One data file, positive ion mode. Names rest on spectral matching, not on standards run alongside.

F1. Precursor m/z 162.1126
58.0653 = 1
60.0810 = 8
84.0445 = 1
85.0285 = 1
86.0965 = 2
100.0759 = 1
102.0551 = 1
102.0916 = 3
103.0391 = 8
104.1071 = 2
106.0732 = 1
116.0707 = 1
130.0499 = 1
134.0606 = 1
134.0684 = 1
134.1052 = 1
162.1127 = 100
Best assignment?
Formula C7H15NO3, ion [M+H]+. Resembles Carnitine (C[N+](C)(C)CC(O)CC(=O)[O-]) but not peak for peak; possibly an isomer. It comes off at 2.0 min.
Peak assignments: 162.1127 = C7H16NO3+ precursor; 103.0391 = C4H7O3+ loss of C3H9N; 102.0916 = C5H12NO+ loss of C2H4O2; 85.0285 = C4H5O2+ loss of C3H11NO; 60.0810 = C3H10N+; 58.0653 = C3H8N+

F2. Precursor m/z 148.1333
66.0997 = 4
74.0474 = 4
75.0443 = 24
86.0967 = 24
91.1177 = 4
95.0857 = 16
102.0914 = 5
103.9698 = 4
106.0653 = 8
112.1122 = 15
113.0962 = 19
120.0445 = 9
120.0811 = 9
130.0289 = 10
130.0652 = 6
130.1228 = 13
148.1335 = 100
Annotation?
The ion is C7H18NO2+. Confidence 0.99. It comes off at 2.3 min.
Peak assignments: 148.1335 = C7H18NO2+ precursor; 130.1228 = C7H16NO+ loss of H2O; 113.0962 = C7H13O+ loss of H2O + NH3; 112.1122 = C7H14N+ loss of 2 H2O; 102.0914 = C5H12NO+ loss of C2H6O; 95.0857 = C7H11+ loss of 2 H2O + NH3; 86.0967 = C5H12N+ loss of C2H6O2; 75.0443 = C3H7O2+ loss of C4H11N

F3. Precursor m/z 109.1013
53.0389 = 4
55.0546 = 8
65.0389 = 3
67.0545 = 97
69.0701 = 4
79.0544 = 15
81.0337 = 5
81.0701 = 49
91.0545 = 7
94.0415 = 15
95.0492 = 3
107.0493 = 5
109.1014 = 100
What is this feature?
The ion is C8H13+. Confidence 1.00. It comes off at 2.1 min.
Peak assignments: 109.1014 = C8H13+ precursor; 81.0701 = C6H9+ loss of C2H4; 79.0544 = C6H7+ loss of C2H6; 67.0545 = C5H7+ loss of C3H6; 55.0546 = C4H7+ loss of C4H6; 53.0389 = C4H5+ loss of C4H8

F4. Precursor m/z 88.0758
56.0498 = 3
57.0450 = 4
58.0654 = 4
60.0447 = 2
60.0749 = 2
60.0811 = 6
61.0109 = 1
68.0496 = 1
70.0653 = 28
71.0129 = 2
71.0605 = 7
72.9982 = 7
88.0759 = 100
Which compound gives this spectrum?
C4H10NO+; most likely C4H9NO as [M+H]+. No structure assigned. Confidence 0.97. It comes off at 2.1 min.
Possible structures for C4H9NO [M+H]+ (probability): 2-(1-Aziridinyl)ethanol, OCCN1CC1 (0.16); butanal oxime, CCCC=NO (0.03); N-propylformamide, CCCNC=O (0.03); not listed (0.78)
Peak assignments: 88.0759 = C4H10NO+ precursor; 70.0653 = C4H8N+ loss of H2O; 60.0811 = C3H10N+ loss of CO; 60.0447 = C2H6NO+ loss of C2H4; 58.0654 = C3H8N+ loss of CH2O; 56.0498 = C3H6N+ loss of CH4O

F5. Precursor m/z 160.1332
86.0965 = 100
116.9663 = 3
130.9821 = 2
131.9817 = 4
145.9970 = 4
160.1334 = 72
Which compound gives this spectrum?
The ion is C8H18NO2+. Confidence 1.00. It comes off at 2.4 min.
Peak assignments: 160.1334 = C8H18NO2+ precursor; 86.0965 = C5H12N+ loss of C3H6O2

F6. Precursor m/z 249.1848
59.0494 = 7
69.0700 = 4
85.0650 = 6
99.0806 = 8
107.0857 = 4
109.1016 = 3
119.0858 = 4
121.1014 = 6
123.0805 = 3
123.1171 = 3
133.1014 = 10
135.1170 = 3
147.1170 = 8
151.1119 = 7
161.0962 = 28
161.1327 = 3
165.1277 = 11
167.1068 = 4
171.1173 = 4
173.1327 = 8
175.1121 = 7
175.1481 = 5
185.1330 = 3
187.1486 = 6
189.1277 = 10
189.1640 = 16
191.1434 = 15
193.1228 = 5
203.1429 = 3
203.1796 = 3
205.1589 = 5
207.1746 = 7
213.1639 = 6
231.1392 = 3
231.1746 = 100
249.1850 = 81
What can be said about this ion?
C16H25O2+; most likely C16H24O2 as [M+H]+. No structure assigned. Confidence 0.80. It comes off at 2.0 min.
Peak assignments: 249.1850 = C16H25O2+ precursor; 231.1746 = C16H23O+ loss of H2O; 213.1639 = C16H21+ loss of 2 H2O; 207.1746 = C14H23O+ loss of C2H2O; 205.1589 = C14H21O+ loss of C2H4O; 193.1228 = C12H17O2+ loss of C4H8; 191.1434 = C13H19O+ loss of C3H6O; 189.1640 = C14H21+ loss of C2H4O2; 189.1277 = C13H17O+ loss of C3H8O; 187.1486 = C14H19+ loss of C2H6O2; 175.1481 = C13H19+ loss of C3H6O2; 175.1121 = C12H15O+ loss of C4H10O; 173.1327 = C13H17+ loss of C3H8O2; 165.1277 = C11H17O+ loss of C5H8O; 161.0962 = C11H13O+ loss of C5H12O; 151.1119 = C10H15O+ loss of C6H10O; 147.1170 = C11H15+; 133.1014 = C10H13+; 121.1014 = C9H13+; 119.0858 = C9H11+; 99.0806 = C6H11O+; 85.0650 = C5H9O+; 69.0700 = C5H9+; 59.0494 = C3H7O+

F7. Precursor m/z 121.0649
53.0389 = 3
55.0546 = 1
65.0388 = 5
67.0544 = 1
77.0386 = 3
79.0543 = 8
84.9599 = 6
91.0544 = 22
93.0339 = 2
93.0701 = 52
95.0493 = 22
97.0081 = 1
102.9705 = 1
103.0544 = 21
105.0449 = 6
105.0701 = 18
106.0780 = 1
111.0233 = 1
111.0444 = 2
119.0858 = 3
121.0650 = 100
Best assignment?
The ion is C8H9O+. Confidence 1.00. It comes off at 2.1 min.
Peak assignments: 121.0650 = C8H9O+ precursor; 103.0544 = C8H7+ loss of H2O; 95.0493 = C6H7O+ loss of C2H2; 93.0701 = C7H9+ loss of CO; 91.0544 = C7H7+ loss of CH2O; 79.0543 = C6H7+ loss of C2H2O; 77.0386 = C6H5+ loss of C2H4O; 65.0388 = C5H5+ loss of C3H4O; 53.0389 = C4H5+ loss of C4H4O

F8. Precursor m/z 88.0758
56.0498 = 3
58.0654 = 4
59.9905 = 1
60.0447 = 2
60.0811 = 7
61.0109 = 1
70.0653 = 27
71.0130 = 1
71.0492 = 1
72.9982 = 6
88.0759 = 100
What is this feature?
C4H10NO+; most likely C4H9NO as [M+H]+. No structure assigned. Confidence 1.00. It comes off at 1.5 min.
Possible structures for C4H9NO [M+H]+ (probability): 2-(1-Aziridinyl)ethanol, OCCN1CC1 (0.16); butanal oxime, CCCC=NO (0.03); N-propylformamide, CCCNC=O (0.03); not listed (0.78)
Peak assignments: 88.0759 = C4H10NO+ precursor; 71.0492 = C4H7O+ loss of NH3; 70.0653 = C4H8N+ loss of H2O; 60.0811 = C3H10N+ loss of CO; 60.0447 = C2H6NO+ loss of C2H4; 58.0654 = C3H8N+ loss of CH2O; 56.0498 = C3H6N+ loss of CH4O

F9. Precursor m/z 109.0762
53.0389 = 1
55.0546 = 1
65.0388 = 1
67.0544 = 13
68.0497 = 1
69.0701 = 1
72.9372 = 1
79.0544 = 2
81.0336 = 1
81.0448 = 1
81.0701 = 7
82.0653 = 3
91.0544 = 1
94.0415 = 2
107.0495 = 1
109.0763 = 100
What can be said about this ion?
The ion is C6H9N2+. Confidence 1.00. It comes off at 2.2 min.
Peak assignments: 109.0763 = C6H9N2+ precursor; 82.0653 = C5H8N+ loss of HCN; 81.0448 = C4H5N2+ loss of C2H4; 69.0701 = C5H9+ loss of CN2; 68.0497 = C4H6N+ loss of C2H3N; 67.0544 = C5H7+ loss of CH2N2; 65.0388 = C5H5+ loss of CH4N2; 55.0546 = C4H7+ loss of C2H2N2; 53.0389 = C4H5+ loss of C2H4N2

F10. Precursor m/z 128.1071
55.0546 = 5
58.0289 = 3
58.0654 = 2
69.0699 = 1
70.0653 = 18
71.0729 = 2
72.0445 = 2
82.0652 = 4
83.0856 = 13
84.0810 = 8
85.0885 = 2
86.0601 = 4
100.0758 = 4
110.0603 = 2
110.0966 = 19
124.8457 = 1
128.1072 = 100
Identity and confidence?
The ion is C7H14NO+. Confidence 1.00. It comes off at 2.1 min.
Peak assignments: 128.1072 = C7H14NO+ precursor; 110.0966 = C7H12N+ loss of H2O; 100.0758 = C5H10NO+ loss of C2H4; 86.0601 = C4H8NO+ loss of C3H6; 84.0810 = C5H10N+ loss of C2H4O; 83.0856 = C6H11+ loss of CH3NO; 82.0652 = C5H8N+ loss of C2H6O; 72.0445 = C3H6NO+ loss of C4H8; 70.0653 = C4H8N+ loss of C3H6O; 69.0699 = C5H9+ loss of C2H5NO; 58.0654 = C3H8N+ loss of C4H6O; 58.0289 = C2H4NO+ loss of C5H10; 55.0546 = C4H7+ loss of C3H7NO

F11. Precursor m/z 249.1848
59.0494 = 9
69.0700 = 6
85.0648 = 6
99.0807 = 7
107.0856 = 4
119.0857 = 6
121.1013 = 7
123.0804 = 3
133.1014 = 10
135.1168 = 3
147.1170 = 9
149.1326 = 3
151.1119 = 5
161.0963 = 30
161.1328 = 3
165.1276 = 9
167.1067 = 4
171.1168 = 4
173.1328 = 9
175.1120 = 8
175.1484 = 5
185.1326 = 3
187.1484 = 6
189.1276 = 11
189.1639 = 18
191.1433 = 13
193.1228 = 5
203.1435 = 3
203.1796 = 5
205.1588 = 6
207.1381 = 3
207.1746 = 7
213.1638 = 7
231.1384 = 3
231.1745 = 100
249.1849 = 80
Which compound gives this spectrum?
C16H25O2+; most likely C16H24O2 as [M+H]+. No structure assigned. Confidence 0.80. It comes off at 2.3 min.
Peak assignments: 249.1849 = C16H25O2+ precursor; 231.1745 = C16H23O+ loss of H2O; 213.1638 = C16H21+ loss of 2 H2O; 207.1746 = C14H23O+ loss of C2H2O; 205.1588 = C14H21O+ loss of C2H4O; 203.1796 = C15H23+ loss of CH2O2; 193.1228 = C12H17O2+ loss of C4H8; 191.1433 = C13H19O+ loss of C3H6O; 189.1639 = C14H21+ loss of C2H4O2; 189.1276 = C13H17O+ loss of C3H8O; 187.1484 = C14H19+ loss of C2H6O2; 175.1484 = C13H19+ loss of C3H6O2; 175.1120 = C12H15O+ loss of C4H10O; 173.1328 = C13H17+ loss of C3H8O2; 171.1168 = C13H15+ loss of C3H10O2; 167.1067 = C10H15O2+ loss of C6H10; 165.1276 = C11H17O+ loss of C5H8O; 161.0963 = C11H13O+ loss of C5H12O; 151.1119 = C10H15O+ loss of C6H10O; 147.1170 = C11H15+; 133.1014 = C10H13+; 121.1013 = C9H13+; 119.0857 = C9H11+; 99.0807 = C6H11O+; 85.0648 = C5H9O+; 69.0700 = C5H9+; 59.0494 = C3H7O+

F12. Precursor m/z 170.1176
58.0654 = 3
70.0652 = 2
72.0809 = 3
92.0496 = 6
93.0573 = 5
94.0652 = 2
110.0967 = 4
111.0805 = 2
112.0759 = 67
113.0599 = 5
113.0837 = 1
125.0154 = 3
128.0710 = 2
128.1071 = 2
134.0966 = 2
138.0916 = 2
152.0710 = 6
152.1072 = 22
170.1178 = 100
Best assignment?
C9H16NO2+; most likely C9H15NO2 as [M+H]+. No structure assigned. Confidence 0.85. It comes off at 2.4 min.
Peak assignments: 170.1178 = C9H16NO2+ precursor; 152.1072 = C9H14NO+ loss of H2O; 113.0599 = C6H9O2+ loss of C3H7N; 112.0759 = C6H10NO+ loss of C3H6O; 110.0967 = C7H12N+ loss of C2H4O2; 92.0496 = C6H6N+ loss of C3H10O2; 72.0809 = C4H10N+ loss of C5H6O2; 58.0654 = C3H8N+

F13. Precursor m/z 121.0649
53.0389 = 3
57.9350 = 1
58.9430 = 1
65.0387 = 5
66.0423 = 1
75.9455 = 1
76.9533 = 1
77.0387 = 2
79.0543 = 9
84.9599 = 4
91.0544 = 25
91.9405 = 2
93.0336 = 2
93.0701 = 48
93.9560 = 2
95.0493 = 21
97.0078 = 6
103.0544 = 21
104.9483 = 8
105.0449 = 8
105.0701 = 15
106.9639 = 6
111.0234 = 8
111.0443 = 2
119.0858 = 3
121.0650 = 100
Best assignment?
The ion is C8H9O+. Confidence 1.00. It comes off at 1.3 min.
Peak assignments: 121.0650 = C8H9O+ precursor; 103.0544 = C8H7+ loss of H2O; 95.0493 = C6H7O+ loss of C2H2; 93.0701 = C7H9+ loss of CO; 91.0544 = C7H7+ loss of CH2O; 79.0543 = C6H7+ loss of C2H2O; 65.0387 = C5H5+ loss of C3H4O; 53.0389 = C4H5+ loss of C4H4O

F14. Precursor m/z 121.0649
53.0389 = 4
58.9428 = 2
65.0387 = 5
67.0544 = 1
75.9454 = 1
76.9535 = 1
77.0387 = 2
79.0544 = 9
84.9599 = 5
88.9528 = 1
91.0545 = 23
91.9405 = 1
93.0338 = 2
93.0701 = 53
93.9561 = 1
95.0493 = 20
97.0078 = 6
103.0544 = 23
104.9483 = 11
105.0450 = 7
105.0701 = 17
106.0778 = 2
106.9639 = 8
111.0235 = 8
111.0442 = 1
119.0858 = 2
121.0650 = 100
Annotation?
The ion is C8H9O+. Confidence 1.00. It comes off at 1.5 min.
Peak assignments: 121.0650 = C8H9O+ precursor; 103.0544 = C8H7+ loss of H2O; 95.0493 = C6H7O+ loss of C2H2; 93.0701 = C7H9+ loss of CO; 93.0338 = C6H5O+ loss of C2H4; 91.0545 = C7H7+ loss of CH2O; 79.0544 = C6H7+ loss of C2H2O; 77.0387 = C6H5+ loss of C2H4O; 65.0387 = C5H5+ loss of C3H4O; 53.0389 = C4H5+ loss of C4H4O

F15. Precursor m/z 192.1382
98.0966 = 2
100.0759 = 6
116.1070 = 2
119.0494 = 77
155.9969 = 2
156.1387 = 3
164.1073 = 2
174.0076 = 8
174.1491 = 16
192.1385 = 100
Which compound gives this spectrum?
The ion is C12H18NO+. Confidence 1.00. It comes off at 2.4 min.
Peak assignments: 192.1385 = C12H18NO+ precursor; 119.0494 = C8H7O+ loss of C4H11N; 100.0759 = C5H10NO+ loss of C7H8

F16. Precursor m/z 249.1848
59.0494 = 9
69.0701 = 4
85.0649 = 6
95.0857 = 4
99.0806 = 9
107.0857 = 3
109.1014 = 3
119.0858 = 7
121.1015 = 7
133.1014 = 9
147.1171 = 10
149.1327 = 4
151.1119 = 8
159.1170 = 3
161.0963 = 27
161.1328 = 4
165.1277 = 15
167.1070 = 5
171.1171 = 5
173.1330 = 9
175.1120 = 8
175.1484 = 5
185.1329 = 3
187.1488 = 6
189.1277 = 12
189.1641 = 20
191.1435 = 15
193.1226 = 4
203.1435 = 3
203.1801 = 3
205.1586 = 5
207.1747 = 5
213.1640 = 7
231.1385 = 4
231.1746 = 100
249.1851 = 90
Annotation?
C16H25O2+; most likely C16H24O2 as [M+H]+. No structure assigned. Confidence 0.80. It comes off at 2.2 min.
Peak assignments: 249.1851 = C16H25O2+ precursor; 231.1746 = C16H23O+ loss of H2O; 213.1640 = C16H21+ loss of 2 H2O; 207.1747 = C14H23O+ loss of C2H2O; 205.1586 = C14H21O+ loss of C2H4O; 193.1226 = C12H17O2+ loss of C4H8; 191.1435 = C13H19O+ loss of C3H6O; 189.1641 = C14H21+ loss of C2H4O2; 189.1277 = C13H17O+ loss of C3H8O; 187.1488 = C14H19+ loss of C2H6O2; 175.1484 = C13H19+ loss of C3H6O2; 175.1120 = C12H15O+ loss of C4H10O; 173.1330 = C13H17+ loss of C3H8O2; 171.1171 = C13H15+ loss of C3H10O2; 167.1070 = C10H15O2+ loss of C6H10; 165.1277 = C11H17O+ loss of C5H8O; 161.1328 = C12H17+ loss of C4H8O2; 161.0963 = C11H13O+ loss of C5H12O; 151.1119 = C10H15O+ loss of C6H10O; 147.1171 = C11H15+; 133.1014 = C10H13+; 121.1015 = C9H13+; 119.0858 = C9H11+; 99.0806 = C6H11O+; 95.0857 = C7H11+; 85.0649 = C5H9O+; 59.0494 = C3H7O+

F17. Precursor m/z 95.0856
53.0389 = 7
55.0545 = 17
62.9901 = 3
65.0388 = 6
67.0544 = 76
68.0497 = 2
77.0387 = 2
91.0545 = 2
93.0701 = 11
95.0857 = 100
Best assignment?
The ion is C7H11+. Confidence 1.00. It comes off at 2.1 min.
Peak assignments: 95.0857 = C7H11+ precursor; 67.0544 = C5H7+ loss of C2H4; 65.0388 = C5H5+ loss of C2H6; 55.0545 = C4H7+ loss of C3H4; 53.0389 = C4H5+ loss of C3H6

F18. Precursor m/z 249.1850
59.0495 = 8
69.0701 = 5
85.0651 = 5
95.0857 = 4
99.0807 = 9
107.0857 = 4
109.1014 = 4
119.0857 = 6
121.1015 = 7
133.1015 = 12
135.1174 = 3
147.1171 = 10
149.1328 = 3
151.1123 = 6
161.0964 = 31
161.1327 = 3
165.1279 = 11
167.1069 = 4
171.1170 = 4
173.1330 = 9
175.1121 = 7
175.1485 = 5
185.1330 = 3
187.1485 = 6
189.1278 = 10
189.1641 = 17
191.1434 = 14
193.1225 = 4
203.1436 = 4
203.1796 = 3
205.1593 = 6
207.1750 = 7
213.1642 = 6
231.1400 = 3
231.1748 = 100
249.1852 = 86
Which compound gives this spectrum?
C16H25O2+; most likely C16H24O2 as [M+H]+. No structure assigned. Confidence 0.80. It comes off at 1.4 min.
Peak assignments: 249.1852 = C16H25O2+ precursor; 231.1748 = C16H23O+ loss of H2O; 213.1642 = C16H21+ loss of 2 H2O; 207.1750 = C14H23O+ loss of C2H2O; 205.1593 = C14H21O+ loss of C2H4O; 191.1434 = C13H19O+ loss of C3H6O; 189.1641 = C14H21+ loss of C2H4O2; 189.1278 = C13H17O+ loss of C3H8O; 187.1485 = C14H19+ loss of C2H6O2; 175.1485 = C13H19+ loss of C3H6O2; 175.1121 = C12H15O+ loss of C4H10O; 173.1330 = C13H17+ loss of C3H8O2; 171.1170 = C13H15+ loss of C3H10O2; 167.1069 = C10H15O2+ loss of C6H10; 165.1279 = C11H17O+ loss of C5H8O; 161.0964 = C11H13O+ loss of C5H12O; 151.1123 = C10H15O+ loss of C6H10O; 147.1171 = C11H15+; 133.1015 = C10H13+; 121.1015 = C9H13+; 119.0857 = C9H11+; 107.0857 = C8H11+; 99.0807 = C6H11O+; 85.0651 = C5H9O+; 69.0701 = C5H9+; 59.0495 = C3H7O+

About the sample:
Mass spectrometer: Q Exactive HF
Method: LC-HRMS Q Exactive HF, positive mode
Extract: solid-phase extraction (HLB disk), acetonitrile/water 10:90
Material: river surface water
Setting: river, Luxembourg monitoring
Study: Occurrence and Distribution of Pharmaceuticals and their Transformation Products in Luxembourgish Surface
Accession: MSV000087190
